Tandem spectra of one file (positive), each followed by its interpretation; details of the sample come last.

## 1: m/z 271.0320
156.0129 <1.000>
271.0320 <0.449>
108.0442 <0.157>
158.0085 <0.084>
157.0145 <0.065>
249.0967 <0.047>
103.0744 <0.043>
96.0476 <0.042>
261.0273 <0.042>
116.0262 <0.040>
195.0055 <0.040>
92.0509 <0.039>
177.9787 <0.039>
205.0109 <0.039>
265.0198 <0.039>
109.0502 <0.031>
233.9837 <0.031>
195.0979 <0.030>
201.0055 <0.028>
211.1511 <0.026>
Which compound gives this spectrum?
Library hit: sulfamethizole; C9H10N4O2S2; [M+H]+; Cc1nnc(NS(=O)(=O)c2ccc(N)cc2)s1. Retention time: 123 s.
Assigned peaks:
- 108.0442: C6H6NO+
- 158.0085: C6H8NS2+
- 271.0320: C9H11N4O2S2+ precursor

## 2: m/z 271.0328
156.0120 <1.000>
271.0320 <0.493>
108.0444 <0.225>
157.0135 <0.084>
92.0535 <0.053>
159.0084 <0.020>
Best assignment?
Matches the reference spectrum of sulfamethizole. Formula C9H10N4O2S2, ion [M+H]+, structure Cc1nnc(NS(=O)(=O)c2ccc(N)cc2)s1. Retention time: 124 s.
Assigned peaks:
- 108.0444: C6H6NO+
- 156.0120: C6H6NO2S+ (*S(=O)(=O)c1ccc(N)cc1)
- 271.0320: C9H11N4O2S2+ precursor

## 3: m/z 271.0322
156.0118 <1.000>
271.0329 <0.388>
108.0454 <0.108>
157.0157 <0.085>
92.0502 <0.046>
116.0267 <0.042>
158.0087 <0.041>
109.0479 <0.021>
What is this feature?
Level 2: sulfamethizole | C9H10N4O2S2 | [M+H]+ | Cc1nnc(NS(=O)(=O)c2ccc(N)cc2)s1. Retention time: 125 s.
Assigned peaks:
- 92.0502: C6H6N+ (*c1ccc(N)cc1)
- 116.0267: C3H6N3S+
- 156.0118: C6H6NO2S+ (*S(=O)(=O)c1ccc(N)cc1)
- 158.0087: C6H8NS2+
- 271.0329: C9H11N4O2S2+ precursor

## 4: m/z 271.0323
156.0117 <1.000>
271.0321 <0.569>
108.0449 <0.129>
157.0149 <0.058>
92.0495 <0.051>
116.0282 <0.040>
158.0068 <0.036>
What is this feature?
sulfamethizole, C9H10N4O2S2, [M+H]+, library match (level 2). SMILES Cc1nnc(NS(=O)(=O)c2ccc(N)cc2)s1. Retention time: 125 s.
Assigned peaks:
- 92.0495: C6H6N+ (*c1ccc(N)cc1)
- 108.0449: C6H6NO+
- 116.0282: C3H6N3S+
- 156.0117: C6H6NO2S+ (*S(=O)(=O)c1ccc(N)cc1)
- 271.0321: C9H11N4O2S2+ precursor

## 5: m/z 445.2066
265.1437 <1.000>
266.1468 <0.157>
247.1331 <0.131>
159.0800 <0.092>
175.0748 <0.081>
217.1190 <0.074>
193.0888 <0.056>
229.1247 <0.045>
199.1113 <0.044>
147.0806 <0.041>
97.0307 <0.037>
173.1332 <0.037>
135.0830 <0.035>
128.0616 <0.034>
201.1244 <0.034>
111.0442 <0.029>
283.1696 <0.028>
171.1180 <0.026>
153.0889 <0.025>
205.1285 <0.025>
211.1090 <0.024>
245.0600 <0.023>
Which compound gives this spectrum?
Level 3: C21H32O10 | [M+H]+ | CC(C=CC1(O)C2(C)COC1(C)CC(OC1OC(CO)C(O)C(O)C1O)C2)=CC(=O)O or isomer. Retention time: 139 s.
Assigned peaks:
- 111.0442: C6H7O2+
- 199.1113: C14H15O+
- 247.1331: C15H19O3+
- 265.1437: C15H21O4+

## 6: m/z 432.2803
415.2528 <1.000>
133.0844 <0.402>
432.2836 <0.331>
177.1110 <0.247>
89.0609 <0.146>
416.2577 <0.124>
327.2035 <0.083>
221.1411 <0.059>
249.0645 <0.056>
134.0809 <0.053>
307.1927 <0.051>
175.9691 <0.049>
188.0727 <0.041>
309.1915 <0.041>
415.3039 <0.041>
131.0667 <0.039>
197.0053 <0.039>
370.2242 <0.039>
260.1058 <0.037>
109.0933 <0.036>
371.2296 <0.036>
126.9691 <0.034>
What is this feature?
Composition C18H42NO10+; not identified further. This ion alone may not settle the call. (p = 0.93). Retention time: 144 s.
Assigned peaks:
- 177.1110: C8H17O4+
- 415.2528: C18H39O10+ (loss of NH3)
- 432.2836: C18H42NO10+ precursor

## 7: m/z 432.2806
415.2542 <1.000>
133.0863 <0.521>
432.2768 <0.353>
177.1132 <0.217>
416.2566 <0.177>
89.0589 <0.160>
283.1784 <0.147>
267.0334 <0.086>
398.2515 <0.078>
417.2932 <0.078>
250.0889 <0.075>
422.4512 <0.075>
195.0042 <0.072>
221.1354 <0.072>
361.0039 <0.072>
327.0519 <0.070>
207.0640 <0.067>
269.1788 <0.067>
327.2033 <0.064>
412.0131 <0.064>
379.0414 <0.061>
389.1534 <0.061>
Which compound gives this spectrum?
Composition C18H42NO10+; not identified further. This ion alone may not settle the call. (p = 0.93). Retention time: 145 s.
Assigned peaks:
- 89.0589: C4H9O2+
- 133.0863: C6H13O3+
- 207.0640: C11H11O4+
- 283.1784: C15H25NO4+•
- 415.2542: C18H39O10+ (loss of NH3)
- 432.2768: C18H42NO10+ precursor

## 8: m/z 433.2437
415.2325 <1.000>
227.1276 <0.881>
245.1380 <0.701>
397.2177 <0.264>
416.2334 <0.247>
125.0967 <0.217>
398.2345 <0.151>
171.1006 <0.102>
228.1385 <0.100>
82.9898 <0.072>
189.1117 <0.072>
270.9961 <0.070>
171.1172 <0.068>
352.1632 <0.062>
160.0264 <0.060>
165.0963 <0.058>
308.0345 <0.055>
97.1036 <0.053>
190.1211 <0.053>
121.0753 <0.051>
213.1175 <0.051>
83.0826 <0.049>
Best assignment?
Ion formula probably C21H37O9+. Retention time: 251 s.
Assigned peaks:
- 125.0967: C8H13O+
- 171.1006: C9H15O3+
- 171.1172: C13H15+
- 189.1117: C9H17O4+
- 227.1276: C12H19O4+
- 245.1380: C12H21O5+
- 415.2325: C21H35O8+ (loss of H2O)

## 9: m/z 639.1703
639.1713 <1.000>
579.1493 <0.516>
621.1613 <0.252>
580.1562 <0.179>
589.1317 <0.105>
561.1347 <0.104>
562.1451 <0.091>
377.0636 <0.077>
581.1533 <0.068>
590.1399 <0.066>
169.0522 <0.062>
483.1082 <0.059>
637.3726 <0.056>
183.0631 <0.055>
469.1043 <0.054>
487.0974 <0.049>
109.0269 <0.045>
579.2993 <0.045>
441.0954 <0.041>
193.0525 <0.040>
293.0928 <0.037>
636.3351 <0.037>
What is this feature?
Best formula C32H21F3N8O4 as [M+H]+; not identified further. Retention time: 338 s.
Assigned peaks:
- 579.1493: C30H18F3N8O2+ (loss of C2H4O2)
- 589.1317: C31H16F3N8O2+ (loss of CH6O2)
- 621.1613: C32H20F3N8O3+ (loss of H2O)
- 639.1713: C32H22F3N8O4+ precursor

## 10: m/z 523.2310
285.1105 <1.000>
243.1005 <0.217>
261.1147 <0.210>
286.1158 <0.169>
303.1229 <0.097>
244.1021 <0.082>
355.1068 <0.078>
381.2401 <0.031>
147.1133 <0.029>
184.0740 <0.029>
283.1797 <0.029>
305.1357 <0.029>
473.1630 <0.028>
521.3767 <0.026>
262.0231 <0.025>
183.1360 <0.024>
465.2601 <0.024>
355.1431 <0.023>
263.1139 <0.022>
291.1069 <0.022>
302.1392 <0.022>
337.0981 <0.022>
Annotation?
Ion C28H36NaO8+, likely [M+Na]+ of C28H36O8; structure open. Likely class: Depsides and depsidones. (p = 0.95). Retention time: 370 s.
Assigned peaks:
- 243.1005: C15H15O3+
- 303.1229: C17H19O5+
Possible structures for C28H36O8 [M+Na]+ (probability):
- Confluentic acid, CCCCCC(=O)Cc1cc(OC)cc(O)c1C(=O)Oc1cc(CCCCC)c(C(=O)O)c(OC)c1: 0.30
- something else: 0.70

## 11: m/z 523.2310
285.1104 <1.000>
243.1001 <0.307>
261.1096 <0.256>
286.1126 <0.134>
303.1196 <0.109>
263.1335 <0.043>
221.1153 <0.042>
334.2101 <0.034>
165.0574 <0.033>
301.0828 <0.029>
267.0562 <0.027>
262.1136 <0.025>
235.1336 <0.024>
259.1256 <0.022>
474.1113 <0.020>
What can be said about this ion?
Composition C28H36NaO8+; not identified further. (p = 0.99). Retention time: 371 s.
Assigned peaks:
- 221.1153: C11H18NaO3+
- 243.1001: C15H15O3+
- 261.1096: C13H18NaO4+
- 303.1196: C15H20NaO5+

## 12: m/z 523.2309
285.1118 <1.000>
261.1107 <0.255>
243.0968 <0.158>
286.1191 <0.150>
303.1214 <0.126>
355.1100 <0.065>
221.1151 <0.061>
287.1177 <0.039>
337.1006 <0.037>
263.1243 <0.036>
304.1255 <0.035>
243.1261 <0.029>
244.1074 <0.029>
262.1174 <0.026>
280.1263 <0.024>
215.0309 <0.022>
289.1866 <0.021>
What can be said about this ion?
Composition C28H36NaO8+; not identified further. (p = 0.99). Retention time: 373 s.
Assigned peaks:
- 221.1151: C11H18NaO3+
- 261.1107: C15H17O4+
- 285.1118: C17H17O4+
- 286.1191: C17H18O4+•
- 303.1214: C17H19O5+

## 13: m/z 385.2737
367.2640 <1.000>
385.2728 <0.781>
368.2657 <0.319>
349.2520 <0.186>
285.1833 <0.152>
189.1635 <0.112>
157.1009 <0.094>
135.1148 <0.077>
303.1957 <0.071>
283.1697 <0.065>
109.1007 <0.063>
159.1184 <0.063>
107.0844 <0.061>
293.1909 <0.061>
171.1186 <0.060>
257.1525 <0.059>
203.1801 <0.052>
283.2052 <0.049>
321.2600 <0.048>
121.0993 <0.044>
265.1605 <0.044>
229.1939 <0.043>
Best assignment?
Composition C25H37O3+; not identified further. (p = 0.99). Retention time: 398 s.
Assigned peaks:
- 107.0844: C8H11+
- 109.1007: C8H13+
- 157.1009: C12H13+
- 189.1635: C14H21+
- 229.1939: C17H25+
- 257.1525: C17H21O2+
- 283.1697: C19H23O2+
- 283.2052: C20H27O+
- 285.1833: C19H25O2+
- 303.1957: C19H27O3+ (loss of C6H10)
- 349.2520: C25H33O+ (loss of 2 H2O)
- 367.2640: C25H35O2+ (loss of H2O)
- 385.2728: C25H37O3+ precursor

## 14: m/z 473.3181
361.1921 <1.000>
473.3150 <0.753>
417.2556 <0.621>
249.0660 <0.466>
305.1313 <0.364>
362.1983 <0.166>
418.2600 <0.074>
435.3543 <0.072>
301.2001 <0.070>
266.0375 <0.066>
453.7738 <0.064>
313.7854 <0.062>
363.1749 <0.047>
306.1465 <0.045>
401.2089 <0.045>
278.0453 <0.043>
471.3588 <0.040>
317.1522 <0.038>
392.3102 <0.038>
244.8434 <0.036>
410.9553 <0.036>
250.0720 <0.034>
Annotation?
Ion C29H46O3P+, likely [M+H]+ of C29H45O3P; structure open. Likely class: Benzene and substituted derivatives. (p = 0.91). Retention time: 491 s.
Assigned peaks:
- 249.0660: C13H14O3P+
- 361.1921: C21H30O3P+
- 417.2556: C25H38O3P+ (loss of C4H8)
- 473.3150: C29H46O3P+ precursor
Possible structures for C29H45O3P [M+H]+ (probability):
- CC(C)(C)c1ccc(OP(C)(=O)Oc2ccc(C(C)(C)C)cc2C(C)(C)C)c(C(C)(C)C)c1: 0.25
- bis(2,4-ditert-butylphenyl) methyl phosphite, COP(Oc1ccc(C(C)(C)C)cc1C(C)(C)C)Oc1ccc(C(C)(C)C)cc1C(C)(C)C: 0.14
- Cc1cc(C(C)(C)C)c(OP(O)Oc2ccc(C(C)(C)C)cc2C(C)(C)C)c(C(C)(C)C)c1: 0.11
- something else: 0.50

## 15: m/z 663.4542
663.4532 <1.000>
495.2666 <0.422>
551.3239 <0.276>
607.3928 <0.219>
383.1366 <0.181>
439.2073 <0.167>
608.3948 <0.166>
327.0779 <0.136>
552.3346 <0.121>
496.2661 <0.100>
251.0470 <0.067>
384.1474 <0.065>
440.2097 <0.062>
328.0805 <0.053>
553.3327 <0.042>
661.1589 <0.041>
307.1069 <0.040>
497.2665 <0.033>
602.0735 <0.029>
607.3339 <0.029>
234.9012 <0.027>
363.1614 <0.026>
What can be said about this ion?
Best structure, with high confidence: Tris(2,4-di-tert-butylphenyl)phosphate, CC(C)(C)c1ccc(OP(=O)(Oc2ccc(C(C)(C)C)cc2C(C)(C)C)Oc2ccc(C(C)(C)C)cc2C(C)(C)C)c(C(C)(C)C)c1 (C42H63O4P, [M+H]+). Likely class: Organic phosphoric acids and derivatives. (p = 1.00). Retention time: 601 s.
Assigned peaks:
- 251.0470: C12H12O4P+
- 327.0779: C18H16O4P+
- 384.1474: C22H25O4P+•
- 495.2666: C30H40O4P+
- 552.3346: C34H49O4P+•
- 607.3928: C38H56O4P+ (loss of C4H8)
- 663.4532: C42H64O4P+ precursor
Possible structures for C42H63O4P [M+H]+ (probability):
- Tris(2,4-di-tert-butylphenyl)phosphate, CC(C)(C)c1ccc(OP(=O)(Oc2ccc(C(C)(C)C)cc2C(C)(C)C)Oc2ccc(C(C)(C)C)cc2C(C)(C)C)c(C(C)(C)C)c1: 1.00
- something else: 0.00
